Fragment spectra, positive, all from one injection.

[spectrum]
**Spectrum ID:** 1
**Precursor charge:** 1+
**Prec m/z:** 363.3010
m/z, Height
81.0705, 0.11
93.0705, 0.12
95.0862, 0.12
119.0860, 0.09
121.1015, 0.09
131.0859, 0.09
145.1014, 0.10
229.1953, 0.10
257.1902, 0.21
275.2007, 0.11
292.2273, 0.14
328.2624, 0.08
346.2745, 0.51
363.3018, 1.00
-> The ion is C22H39N2O2+. Confidence 0.97. Observed at 7.1 min.
Fragment ions: 81.0705: C6H9+; 93.0705: C7H9+; 95.0862: C7H11+; 119.0860: C9H11+; 121.1015: C9H13+; 131.0859: C10H11+; 145.1014: C11H13+; 229.1953: C17H25+; 275.2007: C18H27O2+ (loss of C4H12N2); 292.2273: C18H30NO2+ (loss of C4H9N); 346.2745: C22H36NO2+ (loss of NH3); 363.3018: C22H39N2O2+ (precursor)

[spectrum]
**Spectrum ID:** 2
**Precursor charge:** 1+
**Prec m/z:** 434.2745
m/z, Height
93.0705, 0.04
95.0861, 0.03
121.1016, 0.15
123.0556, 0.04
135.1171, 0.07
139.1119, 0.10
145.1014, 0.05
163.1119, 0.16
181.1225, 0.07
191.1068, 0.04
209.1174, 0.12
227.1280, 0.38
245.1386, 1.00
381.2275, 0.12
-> C21H40NO8+; most likely C21H36O8 as [M+NH4]+. No structure assigned. Confidence 0.91. Observed at 7.2 min.
Fragment ions: 121.1016: C9H13+; 135.1171: C10H15+; 139.1119: C9H15O+; 145.1014: C11H13+; 163.1119: C11H15O+; 181.1225: C11H17O2+; 191.1068: C12H15O2+; 209.1174: C12H17O3+; 227.1280: C12H19O4+; 245.1386: C12H21O5+; 381.2275: C21H33O6+ (loss of 2 H2O + NH3)

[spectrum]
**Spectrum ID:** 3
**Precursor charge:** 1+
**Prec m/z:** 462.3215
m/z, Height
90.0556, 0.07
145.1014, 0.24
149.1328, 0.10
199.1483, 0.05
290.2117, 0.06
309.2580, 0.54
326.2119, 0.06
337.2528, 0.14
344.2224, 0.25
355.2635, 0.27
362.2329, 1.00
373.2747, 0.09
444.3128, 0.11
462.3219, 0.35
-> C27H44NO5+; most likely C27H43NO5 as [M+H]+. No structure assigned. Class: Steroids and steroid derivatives. Confidence 0.84. Observed at 7.3 min.
Fragment ions: 90.0556: C3H8NO2+; 145.1014: C11H13+; 149.1328: C11H17+; 199.1483: C15H19+; 290.2117: C18H28NO2+; 309.2580: C23H33+; 337.2528: C24H33O+; 344.2224: C21H30NO3+; 355.2635: C24H35O2+; 362.2329: C21H32NO4+; 373.2747: C24H37O3+ (loss of C3H7NO2); 444.3128: C27H42NO4+ (loss of H2O); 462.3219: C27H44NO5+ (precursor)

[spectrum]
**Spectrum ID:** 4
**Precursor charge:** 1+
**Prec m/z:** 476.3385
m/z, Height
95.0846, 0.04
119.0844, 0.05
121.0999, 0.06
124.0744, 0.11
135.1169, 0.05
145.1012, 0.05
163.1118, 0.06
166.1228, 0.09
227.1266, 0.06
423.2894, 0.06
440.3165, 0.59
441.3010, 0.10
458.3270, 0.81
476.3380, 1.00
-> C28H46NO5+; most likely C28H45NO5 as [M+H]+. No structure assigned. Confidence 0.76. Observed at 7.3 min.
Fragment ions: 135.1169: C10H15+; 145.1012: C11H13+; 163.1118: C11H15O+; 166.1228: C10H16NO+; 423.2894: C28H39O3+ (loss of 2 H2O + NH3); 440.3165: C28H42NO3+ (loss of 2 H2O); 441.3010: C28H41O4+ (loss of H2O + NH3); 458.3270: C28H44NO4+ (loss of H2O); 476.3380: C28H46NO5+ (precursor)

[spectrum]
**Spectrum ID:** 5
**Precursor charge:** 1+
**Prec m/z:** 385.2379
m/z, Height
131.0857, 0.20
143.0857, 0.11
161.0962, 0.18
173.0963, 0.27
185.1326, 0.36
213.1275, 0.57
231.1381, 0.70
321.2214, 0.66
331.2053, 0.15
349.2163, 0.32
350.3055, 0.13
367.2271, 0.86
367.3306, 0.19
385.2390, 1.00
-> Level 3: related to the [M+H]+ ion of Canrenoic acid, CC12CCC(=O)C=C1C=CC1C2CCC2(C)C1CCC2(O)CCC(=O)O, with +C2H2 (+26.0157 Da). Ion C24H33O4+, neutral C24H32O4. The link is tentative. Observed at 7.4 min.
Fragment ions: 131.0857: C10H11+; 143.0857: C11H11+; 161.0962: C11H13O+; 173.0963: C12H13O+; 185.1326: C14H17+; 213.1275: C15H17O+; 231.1381: C15H19O2+; 321.2214: C23H29O+ (loss of CH2O2 + H2O); 331.2053: C24H27O+ (loss of 3 H2O); 349.2163: C24H29O2+ (loss of 2 H2O); 367.2271: C24H31O3+ (loss of H2O); 385.2390: C24H33O4+ (precursor)

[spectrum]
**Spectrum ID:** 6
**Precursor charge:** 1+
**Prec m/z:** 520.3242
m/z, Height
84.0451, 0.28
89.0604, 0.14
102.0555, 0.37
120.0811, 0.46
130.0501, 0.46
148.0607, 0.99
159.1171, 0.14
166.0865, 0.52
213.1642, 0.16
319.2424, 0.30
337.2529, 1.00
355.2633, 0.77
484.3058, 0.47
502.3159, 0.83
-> The ion is C29H46NO7+. Class: Steroids and steroid derivatives. Confidence 1.00. Observed at 7.4 min.
Fragment ions: 84.0451: C4H6NO+; 102.0555: C4H8NO2+; 120.0811: C8H10N+; 130.0501: C5H8NO3+; 148.0607: C5H10NO4+; 159.1171: C12H15+; 166.0865: C9H12NO2+; 213.1642: C16H21+; 337.2529: C24H33O+; 355.2633: C24H35O2+; 484.3058: C29H42NO5+ (loss of 2 H2O); 502.3159: C29H44NO6+ (loss of H2O)

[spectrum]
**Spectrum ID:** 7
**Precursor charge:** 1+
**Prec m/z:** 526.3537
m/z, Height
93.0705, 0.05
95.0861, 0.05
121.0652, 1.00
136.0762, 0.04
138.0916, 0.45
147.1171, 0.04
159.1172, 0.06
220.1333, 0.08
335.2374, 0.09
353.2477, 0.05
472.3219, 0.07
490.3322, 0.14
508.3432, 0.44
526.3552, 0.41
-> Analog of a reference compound (CC(CCC(=O)O)C1CCC2C3C(O)CC4CC(NCCc5ccc(O)cc5)CCC4(C)C3CC(O)C12C); mass difference -2.0157, -H2. That gives C32H47NO5 ([M+H]+). Treat the relationship as a lead only. Observed at 7.4 min.
Fragment ions: 93.0705: C7H9+; 95.0861: C7H11+; 121.0652: C8H9O+; 136.0762: C8H10NO+; 138.0916: C8H12NO+; 147.1171: C11H15+; 159.1172: C12H15+; 353.2477: C24H33O2+; 508.3432: C32H46NO4+ (loss of H2O); 526.3552: C32H48NO5+ (precursor)

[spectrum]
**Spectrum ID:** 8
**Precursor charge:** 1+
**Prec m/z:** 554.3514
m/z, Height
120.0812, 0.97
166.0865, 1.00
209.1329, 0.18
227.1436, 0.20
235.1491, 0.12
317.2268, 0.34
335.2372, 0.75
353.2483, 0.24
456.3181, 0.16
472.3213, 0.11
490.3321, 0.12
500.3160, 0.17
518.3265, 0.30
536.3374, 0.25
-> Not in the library, but it fragments like Phe-gMCA (CC(CCC(=O)NC(Cc1ccccc1)C(=O)O)C1CCC2C3C(O)C(O)C4CC(O)CCC4(C)C3CCC12C) offset by -2.0157 = -H2. Formula C33H47NO6, [M+H]+. Suggests two fewer hydrogens (one more ring or double bond). The scaffold is a hypothesis. Observed at 7.5 min.
Fragment ions: 120.0812: C8H10N+; 166.0865: C9H12NO2+; 209.1329: C16H17+; 227.1436: C16H19O+; 235.1491: C18H19+; 317.2268: C24H29+; 335.2372: C24H31O+; 353.2483: C24H33O2+; 472.3213: C32H42NO2+ (loss of CH6O4); 500.3160: C33H42NO3+ (loss of 3 H2O); 518.3265: C33H44NO4+ (loss of 2 H2O); 536.3374: C33H46NO5+ (loss of H2O)

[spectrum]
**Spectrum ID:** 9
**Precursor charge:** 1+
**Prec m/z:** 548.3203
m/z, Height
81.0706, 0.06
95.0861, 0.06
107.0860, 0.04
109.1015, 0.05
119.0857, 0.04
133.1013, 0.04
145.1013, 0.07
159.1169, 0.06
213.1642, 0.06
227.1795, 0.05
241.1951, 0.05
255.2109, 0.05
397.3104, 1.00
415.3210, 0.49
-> Formula only (level 4): C30H42O8, [M+NH4]+. Observed at 7.5 min.
Fragment ions: 81.0706: C6H9+; 95.0861: C7H11+; 109.1015: C8H13+; 133.1013: C10H13+; 145.1013: C11H13+; 159.1169: C12H15+; 213.1642: C16H21+; 227.1795: C17H23+; 241.1951: C18H25+; 255.2109: C19H27+; 397.3104: C27H41O2+; 415.3210: C27H43O3+

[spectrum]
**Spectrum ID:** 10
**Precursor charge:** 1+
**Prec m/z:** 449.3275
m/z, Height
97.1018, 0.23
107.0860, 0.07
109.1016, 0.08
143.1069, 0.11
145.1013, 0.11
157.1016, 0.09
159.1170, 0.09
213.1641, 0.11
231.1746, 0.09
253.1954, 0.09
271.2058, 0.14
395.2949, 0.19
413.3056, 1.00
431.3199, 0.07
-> Level 3: related to the [M+H-H2O]+ ion of cholic acid, CC(CCC(=O)O)C1CCC2C3C(O)CC4CC(O)CCC4(C)C3CC(O)C12C, with +C3H6O (+58.0419 Da). That gives C27H45O5+. The link is tentative. Observed at 7.6 min.
Fragment ions: 107.0860: C8H11+; 109.1016: C8H13+; 145.1013: C11H13+; 157.1016: C12H13+; 159.1170: C12H15+; 213.1641: C16H21+; 231.1746: C16H23O+; 271.2058: C19H27O+; 395.2949: C27H39O2+ (loss of 3 H2O); 413.3056: C27H41O3+ (loss of 2 H2O)

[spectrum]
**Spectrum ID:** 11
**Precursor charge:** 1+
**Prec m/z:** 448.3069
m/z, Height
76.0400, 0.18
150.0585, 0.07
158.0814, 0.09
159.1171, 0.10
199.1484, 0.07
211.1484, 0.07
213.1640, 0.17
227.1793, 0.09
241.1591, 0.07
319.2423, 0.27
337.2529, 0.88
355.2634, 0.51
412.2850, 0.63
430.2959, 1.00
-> The ion is C26H42NO5+. Class: Steroids and steroid derivatives. Confidence 1.00. Observed at 7.6 min.
Fragment ions: 76.0400: C2H6NO2+; 158.0814: C7H12NO3+; 159.1171: C12H15+; 199.1484: C15H19+; 211.1484: C16H19+; 213.1640: C16H21+; 227.1793: C17H23+; 241.1591: C17H21O+; 319.2423: C24H31+; 337.2529: C24H33O+; 355.2634: C24H35O2+ (loss of C2H7NO3); 412.2850: C26H38NO3+ (loss of 2 H2O); 430.2959: C26H40NO4+ (loss of H2O)

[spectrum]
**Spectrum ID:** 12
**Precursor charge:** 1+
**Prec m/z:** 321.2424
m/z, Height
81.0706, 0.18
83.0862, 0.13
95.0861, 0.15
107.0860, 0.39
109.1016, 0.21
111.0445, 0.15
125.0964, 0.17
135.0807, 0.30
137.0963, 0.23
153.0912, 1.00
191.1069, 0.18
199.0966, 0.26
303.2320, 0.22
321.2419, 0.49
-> The ion is C20H33O3+. Confidence 1.00. Observed at 7.7 min.
Fragment ions: 81.0706: C6H9+; 83.0862: C6H11+; 95.0861: C7H11+; 107.0860: C8H11+; 109.1016: C8H13+; 111.0445: C6H7O2+; 125.0964: C8H13O+; 135.0807: C9H11O+; 137.0963: C9H13O+; 153.0912: C9H13O2+; 191.1069: C12H15O2+; 303.2320: C20H31O2+ (loss of H2O); 321.2419: C20H33O3+ (precursor)

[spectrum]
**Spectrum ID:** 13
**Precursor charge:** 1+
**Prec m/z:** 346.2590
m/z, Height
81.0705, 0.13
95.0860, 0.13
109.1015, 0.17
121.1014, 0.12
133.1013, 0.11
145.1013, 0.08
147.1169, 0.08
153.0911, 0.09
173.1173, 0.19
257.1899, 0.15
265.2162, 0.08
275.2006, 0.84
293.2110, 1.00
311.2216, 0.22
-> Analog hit: alprostadil | CCCCCC(O)C=CC1C(O)CC(=O)C1CCCCCCC(=O)O | [M+NH4]+ | delta -26.0157 | -C2H2. Likely C18H32O5, observed as [M+NH4]+. The scaffold is a hypothesis. Observed at 7.8 min.
Fragment ions: 81.0705: C6H9+; 95.0860: C7H11+; 109.1015: C8H13+; 121.1014: C9H13+; 133.1013: C10H13+; 145.1013: C11H13+; 147.1169: C11H15+; 257.1899: C18H25O+ (loss of H11NO4); 265.2162: C17H29O2+ (loss of CH7NO3); 275.2006: C18H27O2+ (loss of H9NO3); 293.2110: C18H29O3+ (loss of 2 H2O + NH3); 311.2216: C18H31O4+ (loss of H2O + NH3)

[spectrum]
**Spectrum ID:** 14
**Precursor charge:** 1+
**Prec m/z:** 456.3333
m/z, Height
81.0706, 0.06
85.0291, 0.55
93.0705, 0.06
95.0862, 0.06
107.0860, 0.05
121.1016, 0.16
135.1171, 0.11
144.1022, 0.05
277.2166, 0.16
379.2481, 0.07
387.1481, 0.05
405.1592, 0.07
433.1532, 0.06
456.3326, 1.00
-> Level 3: CAR 18:2;O2 | C25H45NO6 | [M+H]+. Observed at 7.8 min.
Fragment ions: 81.0706: C6H9+; 85.0291: C4H5O2+; 93.0705: C7H9+; 95.0862: C7H11+; 107.0860: C8H11+; 121.1016: C9H13+; 135.1171: C10H15+; 144.1022: C7H14NO2+; 277.2166: C18H29O2+; 379.2481: C22H35O5+ (loss of C3H11NO); 456.3326: C25H46NO6+ (precursor)

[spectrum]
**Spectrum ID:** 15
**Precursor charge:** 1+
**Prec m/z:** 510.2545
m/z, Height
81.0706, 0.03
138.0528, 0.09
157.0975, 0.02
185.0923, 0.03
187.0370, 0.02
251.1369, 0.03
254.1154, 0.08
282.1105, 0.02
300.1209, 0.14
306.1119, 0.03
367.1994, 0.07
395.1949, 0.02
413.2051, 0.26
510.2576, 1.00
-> C26H37N3NaO6+; most likely C26H37N3O6 as [M+Na]+. No structure assigned. Confidence 0.95. Observed at 7.8 min.
Fragment ions: 81.0706: C6H9+; 138.0528: C5H9NNaO2+; 157.0975: C7H13N2O2+; 185.0923: C8H13N2O3+; 187.0370: C9H8NaO3+; 251.1369: C11H20N2NaO3+; 306.1119: C17H17NNaO3+; 367.1994: C20H28N2NaO3+; 395.1949: C21H28N2NaO4+; 413.2051: C21H30N2NaO5+ (loss of C5H7NO); 510.2576: C26H37N3NaO6+ (precursor)

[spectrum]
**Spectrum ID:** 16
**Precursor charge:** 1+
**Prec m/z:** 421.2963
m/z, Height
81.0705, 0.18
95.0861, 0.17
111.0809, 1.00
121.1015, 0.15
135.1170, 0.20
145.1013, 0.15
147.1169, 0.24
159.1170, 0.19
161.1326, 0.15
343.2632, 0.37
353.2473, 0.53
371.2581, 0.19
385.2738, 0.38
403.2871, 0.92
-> Level 3: related to the [M+H]+ ion of a known compound, COC(=O)CCC(C)C1CCC2C3CC(=O)C4CC(O)CCC4(C)C3CCC12C, with +O (+15.9949 Da). Formula C25H40O5, [M+H]+. The formula is firmer than the structure. Observed at 7.8 min.
Fragment ions: 81.0705: C6H9+; 95.0861: C7H11+; 111.0809: C7H11O+; 121.1015: C9H13+; 135.1170: C10H15+; 145.1013: C11H13+; 147.1169: C11H15+; 159.1170: C12H15+; 161.1326: C12H17+; 403.2871: C25H39O4+ (loss of H2O)

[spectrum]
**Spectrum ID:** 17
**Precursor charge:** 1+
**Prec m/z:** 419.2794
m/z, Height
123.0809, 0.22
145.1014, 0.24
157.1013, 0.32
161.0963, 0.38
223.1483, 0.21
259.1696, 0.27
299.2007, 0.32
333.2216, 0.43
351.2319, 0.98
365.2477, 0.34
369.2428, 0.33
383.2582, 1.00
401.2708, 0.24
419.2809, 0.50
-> C25H39O5+; most likely C25H38O5 as [M+H]+. No structure assigned. Class: Steroids and steroid derivatives. Confidence 0.71. Observed at 7.8 min.
Fragment ions: 123.0809: C8H11O+; 145.1014: C11H13+; 157.1013: C12H13+; 161.0963: C11H13O+; 223.1483: C17H19+; 259.1696: C17H23O2+; 299.2007: C20H27O2+; 333.2216: C24H29O+ (loss of CH10O4); 351.2319: C24H31O2+ (loss of CH8O3); 365.2477: C25H33O2+ (loss of 3 H2O); 369.2428: C24H33O3+ (loss of CH6O2); 383.2582: C25H35O3+ (loss of 2 H2O); 401.2708: C25H37O4+ (loss of H2O); 419.2809: C25H39O5+ (precursor)

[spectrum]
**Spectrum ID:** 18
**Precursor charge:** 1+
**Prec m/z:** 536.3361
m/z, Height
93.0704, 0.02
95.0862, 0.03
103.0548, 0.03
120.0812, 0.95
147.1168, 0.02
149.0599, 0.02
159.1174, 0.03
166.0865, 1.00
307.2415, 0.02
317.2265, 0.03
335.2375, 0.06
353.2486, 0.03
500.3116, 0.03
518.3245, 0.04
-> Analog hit: Phe-gMCA | CC(CCC(=O)NC(Cc1ccccc1)C(=O)O)C1CCC2C3C(O)C(O)C4CC(O)CCC4(C)C3CCC12C | [M+H-H2O]+ | delta -2.0157 | -H2. That gives C33H46NO5+. Observed at 7.8 min.
Fragment ions: 93.0704: C7H9+; 95.0862: C7H11+; 103.0548: C8H7+; 120.0812: C8H10N+; 147.1168: C11H15+; 149.0599: C9H9O2+; 159.1174: C12H15+; 166.0865: C9H12NO2+; 317.2265: C24H29+; 335.2375: C24H31O+; 353.2486: C24H33O2+

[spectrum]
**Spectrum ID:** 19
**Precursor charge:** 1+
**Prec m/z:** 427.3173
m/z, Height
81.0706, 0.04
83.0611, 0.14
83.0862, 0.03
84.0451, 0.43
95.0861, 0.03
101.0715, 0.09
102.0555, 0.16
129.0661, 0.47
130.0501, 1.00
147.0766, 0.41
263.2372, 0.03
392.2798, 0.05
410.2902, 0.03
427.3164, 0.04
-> C23H43N2O5+; most likely C23H42N2O5 as [M+H]+. No structure assigned. Class: Carboxylic acids and derivatives. Confidence 0.95. Observed at 7.9 min.
Fragment ions: 81.0706: C6H9+; 83.0611: C4H7N2+; 84.0451: C4H6NO+; 101.0715: C4H9N2O+; 102.0555: C4H8NO2+; 129.0661: C5H9N2O2+; 130.0501: C5H8NO3+; 147.0766: C5H11N2O3+; 392.2798: C23H38NO4+ (loss of H2O + NH3); 427.3164: C23H43N2O5+ (precursor)

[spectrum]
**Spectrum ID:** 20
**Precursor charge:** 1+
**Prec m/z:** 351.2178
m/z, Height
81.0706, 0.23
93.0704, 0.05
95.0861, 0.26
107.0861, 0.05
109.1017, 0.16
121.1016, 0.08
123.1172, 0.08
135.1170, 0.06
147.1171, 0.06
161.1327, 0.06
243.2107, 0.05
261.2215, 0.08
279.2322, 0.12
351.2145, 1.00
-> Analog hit: FA 17:2;O | [M+H-H2O]+ | delta +86.0004 | +C3H2O3. That gives C20H31O5+. Treat the relationship as a lead only. Observed at 7.9 min.
Fragment ions: 81.0706: C6H9+; 93.0704: C7H9+; 95.0861: C7H11+; 107.0861: C8H11+; 109.1017: C8H13+; 121.1016: C9H13+; 123.1172: C9H15+; 135.1170: C10H15+; 147.1171: C11H15+; 351.2145: C20H31O5+ (precursor)

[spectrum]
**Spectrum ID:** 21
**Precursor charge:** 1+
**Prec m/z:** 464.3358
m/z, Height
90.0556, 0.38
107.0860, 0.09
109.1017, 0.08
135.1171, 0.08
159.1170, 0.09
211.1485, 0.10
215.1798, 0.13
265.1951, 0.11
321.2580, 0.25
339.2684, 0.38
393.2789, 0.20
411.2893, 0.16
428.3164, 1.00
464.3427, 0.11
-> The ion is C27H46NO5+. Class: Steroids and steroid derivatives. Confidence 1.00. Observed at 8.0 min.
Fragment ions: 90.0556: C3H8NO2+; 107.0860: C8H11+; 109.1017: C8H13+; 135.1171: C10H15+; 159.1170: C12H15+; 211.1485: C16H19+; 215.1798: C16H23+; 321.2580: C24H33+; 339.2684: C24H35O+; 393.2789: C27H37O2+ (loss of H9NO3); 411.2893: C27H39O3+ (loss of 2 H2O + NH3); 428.3164: C27H42NO3+ (loss of 2 H2O); 464.3427: C27H46NO5+ (precursor)

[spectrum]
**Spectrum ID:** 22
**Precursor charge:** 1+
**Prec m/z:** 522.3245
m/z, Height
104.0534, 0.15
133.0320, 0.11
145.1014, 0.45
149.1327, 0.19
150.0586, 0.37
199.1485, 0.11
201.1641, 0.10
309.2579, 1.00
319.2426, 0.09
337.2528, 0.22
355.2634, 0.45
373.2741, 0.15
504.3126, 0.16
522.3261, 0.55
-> Ion formula probably C29H48NO5S+. Class: Steroids and steroid derivatives. Confidence 0.84. Observed at 8.0 min.
Fragment ions: 104.0534: C4H10NS+; 133.0320: C5H9O2S+; 145.1014: C11H13+; 149.1327: C11H17+; 150.0586: C5H12NO2S+; 199.1485: C15H19+; 201.1641: C15H21+; 309.2579: C23H33+; 337.2528: C24H33O+; 355.2634: C24H35O2+; 373.2741: C24H37O3+; 522.3261: C29H48NO5S+ (precursor)

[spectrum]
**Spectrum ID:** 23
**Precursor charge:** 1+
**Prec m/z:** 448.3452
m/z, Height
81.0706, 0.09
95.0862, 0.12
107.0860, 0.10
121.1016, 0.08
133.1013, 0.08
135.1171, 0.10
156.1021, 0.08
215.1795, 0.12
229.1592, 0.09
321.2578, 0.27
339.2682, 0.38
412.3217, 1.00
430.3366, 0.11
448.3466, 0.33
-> Level 3: related to the [M+H]+ ion of Ala-DCA, CC(NC(=O)CCC(C)C1CCC2C3CCC4CC(O)CCC4(C)C3CC(O)C12C)C(=O)O, with -O (-15.9949 Da). So [M+H]+ of C27H45NO4. Reads as one oxygen fewer (a deoxy form). The formula is firmer than the structure. Observed at 8.0 min.
Fragment ions: 81.0706: C6H9+; 95.0862: C7H11+; 107.0860: C8H11+; 121.1016: C9H13+; 133.1013: C10H13+; 135.1171: C10H15+; 156.1021: C8H14NO2+; 215.1795: C16H23+; 229.1592: C16H21O+; 321.2578: C24H33+; 339.2682: C24H35O+; 412.3217: C27H42NO2+ (loss of 2 H2O); 448.3466: C27H46NO4+ (precursor)

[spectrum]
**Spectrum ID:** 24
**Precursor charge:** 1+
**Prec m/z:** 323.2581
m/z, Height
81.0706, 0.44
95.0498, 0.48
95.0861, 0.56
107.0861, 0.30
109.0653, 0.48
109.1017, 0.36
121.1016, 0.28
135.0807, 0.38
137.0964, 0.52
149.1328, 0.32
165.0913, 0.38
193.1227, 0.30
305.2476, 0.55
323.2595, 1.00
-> The ion is C20H35O3+. Confidence 1.00. Observed at 8.1 min.
Fragment ions: 81.0706: C6H9+; 95.0498: C6H7O+; 95.0861: C7H11+; 107.0861: C8H11+; 109.0653: C7H9O+; 109.1017: C8H13+; 121.1016: C9H13+; 135.0807: C9H11O+; 137.0964: C9H13O+; 149.1328: C11H17+; 165.0913: C10H13O2+; 193.1227: C12H17O2+; 305.2476: C20H33O2+ (loss of H2O); 323.2595: C20H35O3+ (precursor)

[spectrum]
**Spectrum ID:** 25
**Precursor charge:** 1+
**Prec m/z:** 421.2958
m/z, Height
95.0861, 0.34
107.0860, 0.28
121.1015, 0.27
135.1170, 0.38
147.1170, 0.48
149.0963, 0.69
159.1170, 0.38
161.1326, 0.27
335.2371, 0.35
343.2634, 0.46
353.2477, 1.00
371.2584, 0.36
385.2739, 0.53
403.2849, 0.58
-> Best formula C25H40O5 as [M+H]+; not identified further. Observed at 8.2 min.
Fragment ions: 95.0861: C7H11+; 107.0860: C8H11+; 121.1015: C9H13+; 135.1170: C10H15+; 147.1170: C11H15+; 149.0963: C10H13O+; 159.1170: C12H15+; 161.1326: C12H17+; 335.2371: C24H31O+ (loss of CH10O4); 343.2634: C23H35O2+ (loss of C2H6O3); 353.2477: C24H33O2+ (loss of CH8O3); 371.2584: C24H35O3+ (loss of CH6O2); 385.2739: C25H37O3+ (loss of 2 H2O); 403.2849: C25H39O4+ (loss of H2O)

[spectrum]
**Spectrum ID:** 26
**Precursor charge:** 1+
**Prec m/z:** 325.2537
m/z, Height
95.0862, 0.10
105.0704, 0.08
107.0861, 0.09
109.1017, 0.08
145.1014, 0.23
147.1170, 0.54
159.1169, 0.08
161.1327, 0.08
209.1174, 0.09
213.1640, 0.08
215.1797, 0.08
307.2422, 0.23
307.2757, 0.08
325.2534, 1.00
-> The ion is C23H33O+. Confidence 0.99. Observed at 8.2 min.
Fragment ions: 95.0862: C7H11+; 105.0704: C8H9+; 107.0861: C8H11+; 109.1017: C8H13+; 145.1014: C11H13+; 147.1170: C11H15+; 159.1169: C12H15+; 161.1327: C12H17+; 213.1640: C16H21+; 215.1797: C16H23+; 307.2422: C23H31+ (loss of H2O); 325.2534: C23H33O+ (precursor)

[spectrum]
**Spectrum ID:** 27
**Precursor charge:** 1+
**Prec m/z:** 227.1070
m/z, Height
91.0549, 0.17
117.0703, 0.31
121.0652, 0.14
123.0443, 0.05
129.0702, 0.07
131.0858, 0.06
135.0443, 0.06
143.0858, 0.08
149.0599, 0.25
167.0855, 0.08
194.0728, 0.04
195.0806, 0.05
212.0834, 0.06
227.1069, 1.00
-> The ion is C15H15O2+. Confidence 1.00. Observed at 8.3 min.
Fragment ions: 91.0549: C7H7+; 117.0703: C9H9+; 121.0652: C8H9O+; 123.0443: C7H7O2+; 129.0702: C10H9+ (loss of C5H6O2); 131.0858: C10H11+ (loss of C5H4O2); 135.0443: C8H7O2+ (loss of C7H8); 143.0858: C11H11+ (loss of C4H4O2); 149.0599: C9H9O2+ (loss of C6H6); 167.0855: C13H11+ (loss of C2H4O2); 194.0728: C14H10O+•; 195.0806: C14H11O+ (loss of CH4O); 212.0834: C14H12O2+•; 227.1069: C15H15O2+ (precursor)

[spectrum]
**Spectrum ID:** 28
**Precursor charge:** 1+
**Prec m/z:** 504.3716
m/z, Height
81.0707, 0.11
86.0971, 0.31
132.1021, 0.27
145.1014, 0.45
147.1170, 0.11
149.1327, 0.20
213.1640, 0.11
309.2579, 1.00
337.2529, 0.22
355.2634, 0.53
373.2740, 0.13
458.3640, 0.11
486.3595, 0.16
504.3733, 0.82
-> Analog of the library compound (CC(CCC(=O)OCC(C)(C)N)C1CCC2C3CCC4CC(O)CCC4(C)C3CC(=O)C12C); mass difference +42.0106, +C2H2O. Likely C30H49NO5, observed as [M+H]+. The link is tentative. Observed at 8.5 min.
Fragment ions: 132.1021: C6H14NO2+; 145.1014: C11H13+; 147.1170: C11H15+; 149.1327: C11H17+; 213.1640: C16H21+; 309.2579: C23H33+; 355.2634: C24H35O2+; 373.2740: C24H37O3+; 486.3595: C30H48NO4+ (loss of H2O); 504.3733: C30H50NO5+ (precursor)

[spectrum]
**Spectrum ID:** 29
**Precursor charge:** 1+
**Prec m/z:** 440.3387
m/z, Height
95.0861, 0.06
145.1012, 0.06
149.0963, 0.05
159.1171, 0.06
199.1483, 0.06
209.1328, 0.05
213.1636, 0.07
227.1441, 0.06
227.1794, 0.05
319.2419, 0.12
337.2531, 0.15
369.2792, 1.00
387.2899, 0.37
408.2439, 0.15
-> Formula C25H42O5, ion [M+NH4]+. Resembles Cholic Acid, Methyl Ester (COC(=O)CCC(C)C1CCC2C3C(O)CC4CC(O)CCC4(C)C3CC(O)C12C) but not peak for peak; possibly an isomer. Belongs to Lipids and lipid-like molecules / Steroids and steroid derivatives. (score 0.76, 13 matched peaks). Observed at 8.5 min.
Fragment ions: 159.1171: C12H15+; 199.1483: C15H19+; 209.1328: C16H17+; 213.1636: C16H21+; 337.2531: C24H33O+; 369.2792: C25H37O2+ (loss of H9NO3); 387.2899: C25H39O3+ (loss of 2 H2O + NH3)

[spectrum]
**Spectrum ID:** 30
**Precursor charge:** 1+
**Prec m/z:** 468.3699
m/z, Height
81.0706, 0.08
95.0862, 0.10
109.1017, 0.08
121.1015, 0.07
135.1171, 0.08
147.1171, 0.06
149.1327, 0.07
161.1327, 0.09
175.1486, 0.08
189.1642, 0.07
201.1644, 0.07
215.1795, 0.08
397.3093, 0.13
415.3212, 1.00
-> The ion is C27H50NO5+. Class: Steroids and steroid derivatives. Confidence 1.00. Observed at 8.5 min.
Fragment ions: 81.0706: C6H9+; 95.0862: C7H11+; 109.1017: C8H13+; 121.1015: C9H13+; 135.1171: C10H15+; 147.1171: C11H15+; 149.1327: C11H17+; 161.1327: C12H17+; 175.1486: C13H19+; 189.1642: C14H21+; 201.1644: C15H21+; 215.1795: C16H23+; 397.3093: C27H41O2+ (loss of H9NO3); 415.3212: C27H43O3+ (loss of 2 H2O + NH3)

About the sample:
Organism: Mus musculus
Instrument: Q Exactive
Preparation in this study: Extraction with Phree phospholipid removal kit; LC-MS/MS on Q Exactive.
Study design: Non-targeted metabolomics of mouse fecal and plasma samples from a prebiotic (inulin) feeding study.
Material: feces
Treatment: inulin prebiotic
Extract: Phree phospholipid removal kit
Project: Plasma and Fecal Samples
